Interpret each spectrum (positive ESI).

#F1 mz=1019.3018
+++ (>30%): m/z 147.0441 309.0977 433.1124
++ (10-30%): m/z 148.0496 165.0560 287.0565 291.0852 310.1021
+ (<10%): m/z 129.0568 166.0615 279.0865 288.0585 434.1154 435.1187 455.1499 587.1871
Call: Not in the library, but it fragments like camellikaempferoside A (CC1OC(OCC2OC(Oc3c(-c4ccc(O)cc4)oc4cc(O)cc(O)c4c3=O)C(OC(=O)C=Cc3ccc(O)cc3)C(OC3OCC(O)C(O)C3O)C2O)C(O)C(O)C1O) offset by +146.0579 = +C6H10O4. 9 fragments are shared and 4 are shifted. Likely C47H54O25, observed as [M+H]+. The link is tentative. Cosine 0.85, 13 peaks. Retention 4.5 min.

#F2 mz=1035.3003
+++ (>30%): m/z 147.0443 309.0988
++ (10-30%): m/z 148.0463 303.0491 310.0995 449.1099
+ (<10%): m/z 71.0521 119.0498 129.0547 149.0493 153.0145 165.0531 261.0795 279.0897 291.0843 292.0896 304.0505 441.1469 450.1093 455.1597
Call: Ion formula C47H55O26+; adduct and structure open. Likely class: Flavonoids. Retention 4.4 min.

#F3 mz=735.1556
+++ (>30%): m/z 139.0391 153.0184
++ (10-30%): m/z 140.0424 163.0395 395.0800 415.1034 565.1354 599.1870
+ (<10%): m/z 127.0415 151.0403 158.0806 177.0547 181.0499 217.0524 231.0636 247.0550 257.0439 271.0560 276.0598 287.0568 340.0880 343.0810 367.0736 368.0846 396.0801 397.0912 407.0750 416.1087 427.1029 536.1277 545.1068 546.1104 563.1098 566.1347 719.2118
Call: Likely formula C36H30O17 ([M+H]+, ion C36H31O17+). Retention 3.4 min.

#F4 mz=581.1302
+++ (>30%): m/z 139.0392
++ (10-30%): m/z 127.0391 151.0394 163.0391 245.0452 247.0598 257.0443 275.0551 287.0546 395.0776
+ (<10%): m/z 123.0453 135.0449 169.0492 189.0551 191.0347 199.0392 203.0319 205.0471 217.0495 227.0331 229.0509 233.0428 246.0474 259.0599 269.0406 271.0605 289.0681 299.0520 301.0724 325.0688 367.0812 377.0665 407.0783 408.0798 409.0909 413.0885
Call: Likely formula C29H24O13 ([M+H]+, ion C29H25O13+). Likely class: Flavonoids. Retention 3.0 min.
Structure candidates for C29H24O13 [M+H]+, most likely first: O=C1C(O)=CC2(C3Oc4cc(O)cc(O)c4CC3O)Oc3c(O)c(O)cc(C4Oc5cc(O)cc(O)c5CC4O)c3C12 (0.15) | O=c1cc(C2Oc3cc(O)cc(O)c3CC2O)cc2c(C3Oc4cc(O)cc(O)c4CC3O)c(O)c(O)c(O)c2c1O (0.11) | O=c1c(O)c(O)c(C2Oc3cc(O)cc(O)c3CC2O)cc2c(C3Oc4cc(O)cc(O)c4CC3O)cc(O)c(O)c12 (0.06) | O=C1C(C2Oc3cc(O)cc(O)c3CC2O)=CC2c3c(C4Oc5cc(O)cc(O)c5CC4O)cc(O)c(O)c3OC12O (0.04) | something else (0.64)

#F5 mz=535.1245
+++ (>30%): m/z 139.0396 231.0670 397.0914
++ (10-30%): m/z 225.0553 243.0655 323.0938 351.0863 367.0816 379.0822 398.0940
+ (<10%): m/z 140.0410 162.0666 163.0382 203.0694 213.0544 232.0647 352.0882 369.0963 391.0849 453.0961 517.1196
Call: Likely formula C28H22O11 ([M+H]+, ion C28H23O11+). Likely class: Flavonoids. Retention 4.3 min.
Structure candidates for C28H22O11 [M+H]+, most likely first: Theanaphthoquinone, O=C1C=C(C2Oc3cc(O)cc(O)c3CC2O)c2cc(C3Oc4cc(O)cc(O)c4CC3O)cc(O)c2C1=O (0.48) | something else (0.52)

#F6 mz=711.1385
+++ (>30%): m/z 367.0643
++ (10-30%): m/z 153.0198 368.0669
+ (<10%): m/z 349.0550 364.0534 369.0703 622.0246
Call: Ion formula C28H32NaO20+; adduct and structure open. Likely class: Organooxygen compounds. Retention 0.4 min.

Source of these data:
Source given for the study: food metagenome
Instrument: maXis
Method: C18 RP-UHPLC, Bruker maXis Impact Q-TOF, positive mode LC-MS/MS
Extract: ethanol
Material: food and beverage
Data set: Global Foodomics dataset 3500
Keywords: food
Accession: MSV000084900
